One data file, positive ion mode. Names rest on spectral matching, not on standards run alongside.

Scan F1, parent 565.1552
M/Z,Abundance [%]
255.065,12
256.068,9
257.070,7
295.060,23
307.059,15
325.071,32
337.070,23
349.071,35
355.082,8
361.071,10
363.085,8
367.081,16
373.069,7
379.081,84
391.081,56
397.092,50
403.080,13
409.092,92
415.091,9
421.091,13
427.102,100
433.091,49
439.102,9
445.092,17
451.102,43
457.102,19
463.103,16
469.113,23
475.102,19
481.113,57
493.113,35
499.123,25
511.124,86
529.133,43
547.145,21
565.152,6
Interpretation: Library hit: Isoschaftoside; C26H28O14; [M+H]+; O=c1cc(-c2ccc(O)cc2)oc2c(C3OC(CO)C(O)C(O)C3O)c(O)c(C3OCC(O)C(O)C3O)c(O)c12. tR 4.2 min.
Peak formulas, by exact mass: 565.152 precursor | 529.133 C26H25O12+ (loss of 2 H2O) | 511.124 C26H23O11+ (loss of 3 H2O) | 499.123 C25H23O11+ (loss of CH6O3) | 493.113 C26H21O10+ (loss of H8O4) | 481.113 C25H21O10+ (loss of CH8O4) | 475.102 C26H19O9+ (loss of H10O5) | 469.113 C24H21O10+ (loss of C2H8O4) | 463.103 C25H19O9+ (loss of CH10O5) | 451.102 C24H19O9+ (loss of C2H10O5) | 445.092 C25H17O8+ (loss of CH12O6) | 439.102 C23H19O9+ (loss of C3H10O5) | 433.091 C24H17O8+ (loss of C2H12O6) | 427.102 C22H19O9+ (loss of C4H10O5) | 421.091 C23H17O8+ (loss of C3H12O6) | 397.092 C21H17O8+ (loss of C5H12O6) | 367.081 C20H15O7+ (loss of C6H14O7) | 355.082 C19H15O7+ | 337.070 C19H13O6+ | 325.071 C18H13O6+ | 307.059 C18H11O5+ | 295.060 C17H11O5+

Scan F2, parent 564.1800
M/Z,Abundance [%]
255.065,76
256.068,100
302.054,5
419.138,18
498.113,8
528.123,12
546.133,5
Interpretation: Not annotated. tR 4.3 min.

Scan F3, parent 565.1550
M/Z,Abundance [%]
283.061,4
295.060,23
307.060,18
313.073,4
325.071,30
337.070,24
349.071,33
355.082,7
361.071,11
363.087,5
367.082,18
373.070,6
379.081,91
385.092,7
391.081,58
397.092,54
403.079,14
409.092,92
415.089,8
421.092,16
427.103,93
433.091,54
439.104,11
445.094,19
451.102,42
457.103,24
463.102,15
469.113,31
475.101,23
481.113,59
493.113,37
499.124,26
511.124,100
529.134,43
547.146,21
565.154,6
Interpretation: [M+H]+, C26H28O14, O=c1cc(-c2ccc(O)cc2)oc2c(C3OC(CO)C(O)C(O)C3O)c(O)c(C3OCC(O)C(O)C3O)c(O)c12, Isoschaftoside [level 2]. Class: Phenylpropanoids and polyketides / Flavonoids. tR 4.3 min.
Peak formulas, by exact mass: 565.154 precursor | 529.134 C26H25O12+ (loss of 2 H2O) | 511.124 C26H23O11+ (loss of 3 H2O) | 499.124 C25H23O11+ (loss of CH6O3) | 493.113 C26H21O10+ (loss of H8O4) | 481.113 C25H21O10+ (loss of CH8O4) | 475.101 C26H19O9+ (loss of H10O5) | 469.113 C24H21O10+ (loss of C2H8O4) | 463.102 C25H19O9+ (loss of CH10O5) | 451.102 C24H19O9+ (loss of C2H10O5) | 445.094 C25H17O8+ (loss of CH12O6) | 439.104 C23H19O9+ (loss of C3H10O5) | 433.091 C24H17O8+ (loss of C2H12O6) | 427.103 C22H19O9+ (loss of C4H10O5) | 421.092 C23H17O8+ (loss of C3H12O6) | 397.092 C21H17O8+ (loss of C5H12O6) | 385.092 C20H17O8+ (loss of C6H12O6) | 367.082 C20H15O7+ (loss of C6H14O7) | 355.082 C19H15O7+ | 337.070 C19H13O6+ | 325.071 C18H13O6+ | 307.060 C18H11O5+ | 295.060 C17H11O5+

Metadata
Organism: Lespedeza hirta
Instrument: Orbitrap Fusion
Study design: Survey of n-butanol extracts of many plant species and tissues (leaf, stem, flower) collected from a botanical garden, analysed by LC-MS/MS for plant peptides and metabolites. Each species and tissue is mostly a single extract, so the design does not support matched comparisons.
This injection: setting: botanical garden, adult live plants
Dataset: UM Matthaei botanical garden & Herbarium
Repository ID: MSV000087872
